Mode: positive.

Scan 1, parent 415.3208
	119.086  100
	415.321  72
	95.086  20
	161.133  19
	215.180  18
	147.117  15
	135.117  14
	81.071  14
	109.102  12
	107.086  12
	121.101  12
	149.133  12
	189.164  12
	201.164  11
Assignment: The ion is C27H43O3+. Eluted at 341 s.

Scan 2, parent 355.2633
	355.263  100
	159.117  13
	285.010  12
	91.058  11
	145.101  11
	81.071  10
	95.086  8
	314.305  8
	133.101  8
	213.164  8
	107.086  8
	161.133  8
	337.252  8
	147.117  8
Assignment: The ion is C24H35O2+. Eluted at 342 s.

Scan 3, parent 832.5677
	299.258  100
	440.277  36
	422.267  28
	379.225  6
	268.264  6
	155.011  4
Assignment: Unassigned. Eluted at 346 s.

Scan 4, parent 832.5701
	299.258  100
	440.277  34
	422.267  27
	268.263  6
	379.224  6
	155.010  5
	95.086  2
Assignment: No annotation. Eluted at 346 s.

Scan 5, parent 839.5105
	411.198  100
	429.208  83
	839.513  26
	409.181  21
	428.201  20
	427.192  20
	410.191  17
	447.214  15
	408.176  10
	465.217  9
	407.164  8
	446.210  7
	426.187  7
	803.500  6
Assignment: No annotation. Eluted at 348 s.

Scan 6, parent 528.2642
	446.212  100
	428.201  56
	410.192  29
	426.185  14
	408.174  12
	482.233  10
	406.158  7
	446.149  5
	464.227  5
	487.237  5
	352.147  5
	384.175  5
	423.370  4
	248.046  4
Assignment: Unknown. Eluted at 352 s.

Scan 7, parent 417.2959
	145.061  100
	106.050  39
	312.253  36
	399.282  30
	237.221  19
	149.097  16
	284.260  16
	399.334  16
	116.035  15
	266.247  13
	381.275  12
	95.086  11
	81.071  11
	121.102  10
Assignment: C21H41N2O6+; most likely C21H40N2O6 as [M+H]+. No structure assigned. Eluted at 362 s.
Possible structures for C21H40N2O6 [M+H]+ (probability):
- CCCCCCCCCCCCCC(O)CC(=O)NCC(=O)NC(CO)C(=O)O (in silico) (0.15)
- CC(C)CCCCCCCCCCC(O)CC(=O)NCC(=O)NC(CO)C(=O)O (in silico) (0.06)
- not listed (0.79)

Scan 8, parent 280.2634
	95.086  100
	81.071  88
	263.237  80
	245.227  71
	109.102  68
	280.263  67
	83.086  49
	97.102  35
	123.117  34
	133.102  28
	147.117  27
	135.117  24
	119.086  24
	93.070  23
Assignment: The ion is C18H34NO+. Eluted at 362 s.

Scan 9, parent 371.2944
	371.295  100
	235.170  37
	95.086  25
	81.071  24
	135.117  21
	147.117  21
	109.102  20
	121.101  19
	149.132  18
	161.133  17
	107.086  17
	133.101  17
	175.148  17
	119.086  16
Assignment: The ion is C25H39O2+. Eluted at 364 s.

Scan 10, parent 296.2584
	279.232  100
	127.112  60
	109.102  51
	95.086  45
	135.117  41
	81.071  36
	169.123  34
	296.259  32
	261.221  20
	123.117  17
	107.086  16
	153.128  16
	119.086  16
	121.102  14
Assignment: The ion is C18H34NO2+. Eluted at 365 s.

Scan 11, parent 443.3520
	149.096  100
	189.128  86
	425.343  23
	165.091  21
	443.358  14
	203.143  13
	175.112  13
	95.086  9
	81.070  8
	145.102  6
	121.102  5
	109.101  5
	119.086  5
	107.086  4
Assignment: The ion is C29H47O3+. Eluted at 366 s.

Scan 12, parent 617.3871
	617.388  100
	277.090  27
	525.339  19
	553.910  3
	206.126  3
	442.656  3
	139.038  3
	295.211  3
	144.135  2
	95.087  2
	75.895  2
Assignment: Not annotated. Eluted at 369 s.

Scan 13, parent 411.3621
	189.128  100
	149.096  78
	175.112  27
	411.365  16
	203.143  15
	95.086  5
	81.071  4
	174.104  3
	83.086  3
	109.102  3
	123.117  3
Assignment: The ion is C29H47O+. Eluted at 370 s.

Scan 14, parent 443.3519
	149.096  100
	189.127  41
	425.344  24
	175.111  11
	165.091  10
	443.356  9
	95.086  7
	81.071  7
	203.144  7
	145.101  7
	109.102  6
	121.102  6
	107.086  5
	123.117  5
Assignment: The ion is C29H47O3+. Eluted at 372 s.

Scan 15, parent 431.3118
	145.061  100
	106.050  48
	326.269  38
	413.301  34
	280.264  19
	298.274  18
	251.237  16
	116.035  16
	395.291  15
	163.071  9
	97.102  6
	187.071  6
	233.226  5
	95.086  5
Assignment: C22H43N2O6+; most likely C22H42N2O6 as [M+H]+. No structure assigned. Eluted at 374 s.
Possible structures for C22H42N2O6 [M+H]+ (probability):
- N-3-hydroxy-13-methyl-hexadecanoyl glycyl-serine, CC(C)CCCCCCCCCCCC(O)CC(=O)NCC(=O)NC(CO)C(=O)O (0.30)
- CCCCCCCCCCCCCCC(O)CC(=O)NCC(=O)NC(CO)C(=O)O (in silico) (0.03)
- CCCC(C)CCCCCCCCCC(O)CC(=O)NCC(=O)NC(CO)C(=O)O (0.03)
- not listed (0.64)

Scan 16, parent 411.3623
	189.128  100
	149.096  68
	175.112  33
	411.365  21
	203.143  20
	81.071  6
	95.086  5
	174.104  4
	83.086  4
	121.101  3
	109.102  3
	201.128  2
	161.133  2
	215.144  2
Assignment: The ion is C29H47O+. Class: Prenol lipids. Eluted at 375 s.

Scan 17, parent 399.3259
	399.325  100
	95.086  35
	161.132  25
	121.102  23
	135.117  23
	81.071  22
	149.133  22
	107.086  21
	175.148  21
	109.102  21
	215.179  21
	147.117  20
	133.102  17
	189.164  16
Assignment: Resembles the [M+H-2H2O]+ spectrum of ChenoDeoxyCholic acid (CC(CCC(=O)O)C1CCC2C3C(O)CC4CC(O)CCC4(C)C3CCC12C, m/z 357.2788); the precursor differs by +C3H6. That gives C27H43O2+. Eluted at 376 s.

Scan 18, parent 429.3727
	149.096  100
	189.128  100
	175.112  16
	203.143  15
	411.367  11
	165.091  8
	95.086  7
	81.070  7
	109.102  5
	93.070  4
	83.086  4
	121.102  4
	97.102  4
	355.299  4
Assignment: The ion is C29H49O2+. Class: Prenol lipids. Eluted at 376 s.

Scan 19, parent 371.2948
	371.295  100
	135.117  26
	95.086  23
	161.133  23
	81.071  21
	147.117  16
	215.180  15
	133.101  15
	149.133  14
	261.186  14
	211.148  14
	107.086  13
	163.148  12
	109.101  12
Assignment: The ion is C25H39O2+. Eluted at 377 s.

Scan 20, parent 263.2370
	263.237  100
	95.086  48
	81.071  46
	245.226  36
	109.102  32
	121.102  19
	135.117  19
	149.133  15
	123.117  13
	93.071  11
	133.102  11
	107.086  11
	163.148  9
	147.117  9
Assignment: The ion is C18H31O+. Eluted at 378 s.

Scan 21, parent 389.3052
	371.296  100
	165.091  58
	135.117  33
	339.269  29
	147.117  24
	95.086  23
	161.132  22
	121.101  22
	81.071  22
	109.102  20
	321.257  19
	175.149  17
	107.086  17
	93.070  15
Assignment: The ion is C25H41O3+. Eluted at 378 s.

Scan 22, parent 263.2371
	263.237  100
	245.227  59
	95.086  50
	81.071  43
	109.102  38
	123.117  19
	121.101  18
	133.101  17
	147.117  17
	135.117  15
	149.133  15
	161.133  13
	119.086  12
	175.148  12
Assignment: The ion is C18H31O+. Eluted at 383 s.

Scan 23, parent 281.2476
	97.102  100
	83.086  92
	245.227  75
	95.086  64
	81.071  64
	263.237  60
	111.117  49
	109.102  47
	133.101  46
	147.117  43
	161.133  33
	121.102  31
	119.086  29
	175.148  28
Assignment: The ion is C18H33O2+. Eluted at 383 s.

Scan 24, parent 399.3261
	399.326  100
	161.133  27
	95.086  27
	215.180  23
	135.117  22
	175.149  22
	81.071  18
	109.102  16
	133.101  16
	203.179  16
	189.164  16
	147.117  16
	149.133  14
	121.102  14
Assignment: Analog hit: ChenoDeoxyCholic acid | CC(CCC(=O)O)C1CCC2C3C(O)CC4CC(O)CCC4(C)C3CCC12C | [M+H-2H2O]+ | delta +42.0470 | +C3H6. Ion formula C27H43O2+. Treat the relationship as a lead only. Eluted at 386 s.

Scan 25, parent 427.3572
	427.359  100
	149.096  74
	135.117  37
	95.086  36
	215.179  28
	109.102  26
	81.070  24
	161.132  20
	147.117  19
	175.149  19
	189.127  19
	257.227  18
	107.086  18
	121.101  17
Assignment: The ion is C29H47O2+. Class: Steroids and steroid derivatives. Eluted at 387 s.

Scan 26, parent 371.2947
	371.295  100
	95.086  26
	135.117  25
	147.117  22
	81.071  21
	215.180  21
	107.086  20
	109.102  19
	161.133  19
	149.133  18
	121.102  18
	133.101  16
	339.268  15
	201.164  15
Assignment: The ion is C25H39O2+. Class: Steroids and steroid derivatives. Eluted at 389 s.

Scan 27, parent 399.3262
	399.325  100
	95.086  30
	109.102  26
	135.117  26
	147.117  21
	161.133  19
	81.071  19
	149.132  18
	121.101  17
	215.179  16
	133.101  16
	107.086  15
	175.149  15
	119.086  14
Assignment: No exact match. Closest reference: ChenoDeoxyCholic acid, CC(CCC(=O)O)C1CCC2C3C(O)CC4CC(O)CCC4(C)C3CCC12C ([M+H-2H2O]+ 357.2788), shifted by +42.0470 (+C3H6). That gives C27H43O2+. The link is tentative. Eluted at 397 s.

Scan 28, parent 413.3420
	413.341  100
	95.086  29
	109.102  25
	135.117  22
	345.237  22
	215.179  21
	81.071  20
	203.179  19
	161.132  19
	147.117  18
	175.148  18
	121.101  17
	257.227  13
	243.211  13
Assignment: The ion is C28H45O2+. Eluted at 404 s.

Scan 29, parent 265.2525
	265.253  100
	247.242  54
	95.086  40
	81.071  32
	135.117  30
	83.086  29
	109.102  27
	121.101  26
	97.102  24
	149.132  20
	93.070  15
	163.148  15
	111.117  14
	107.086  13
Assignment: The ion is C18H33O+. Class: Fatty Acyls. Eluted at 406 s.

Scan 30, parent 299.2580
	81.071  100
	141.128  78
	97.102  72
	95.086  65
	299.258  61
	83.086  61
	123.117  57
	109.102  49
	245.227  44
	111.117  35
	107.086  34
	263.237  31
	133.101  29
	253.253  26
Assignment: Level 3: related to FA 18:2, with +H2O (+18.0106 Da). Ion formula C18H35O3+. Reads as water added: a hydrated form, or a less dehydrated ion of the same compound. The scaffold is a hypothesis. Eluted at 412 s.

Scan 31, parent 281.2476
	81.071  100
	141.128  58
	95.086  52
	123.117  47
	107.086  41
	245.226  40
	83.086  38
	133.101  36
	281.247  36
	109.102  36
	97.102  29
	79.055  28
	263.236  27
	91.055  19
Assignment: The ion is C18H33O2+. Class: Fatty Acyls. Eluted at 412 s.

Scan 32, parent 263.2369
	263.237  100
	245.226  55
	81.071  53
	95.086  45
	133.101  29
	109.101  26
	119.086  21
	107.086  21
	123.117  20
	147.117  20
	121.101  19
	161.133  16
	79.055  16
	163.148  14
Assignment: The ion is C18H31O+. Eluted at 412 s.

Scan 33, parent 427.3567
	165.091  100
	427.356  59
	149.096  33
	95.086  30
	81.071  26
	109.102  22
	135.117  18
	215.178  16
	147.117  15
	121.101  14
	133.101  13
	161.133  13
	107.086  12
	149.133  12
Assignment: The ion is C29H47O2+. Eluted at 414 s.
Possible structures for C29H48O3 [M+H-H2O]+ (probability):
- CC(CCCC(C)C1CCC2C3CC=C4CC(O)CCC4(C)C3CCC12C)CCC(=O)O (0.06)
- CC(C)CCCC(C)C1CCC2C3CC=C4CC(OCC(=O)O)CCC4(C)C3CCC12C (0.04)
- not listed (0.90)

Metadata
Sample origin: Mus musculus
Acquired on: Q Exactive
Diet phase: returned to normal diet
Material: feces
Extract: methanol-water (4:1)
Treatment: iron-deficient diet
Health: healthy
Time: day 12
Method: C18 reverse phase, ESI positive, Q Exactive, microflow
Title: 09182020 Mouse diet study microflow
Repository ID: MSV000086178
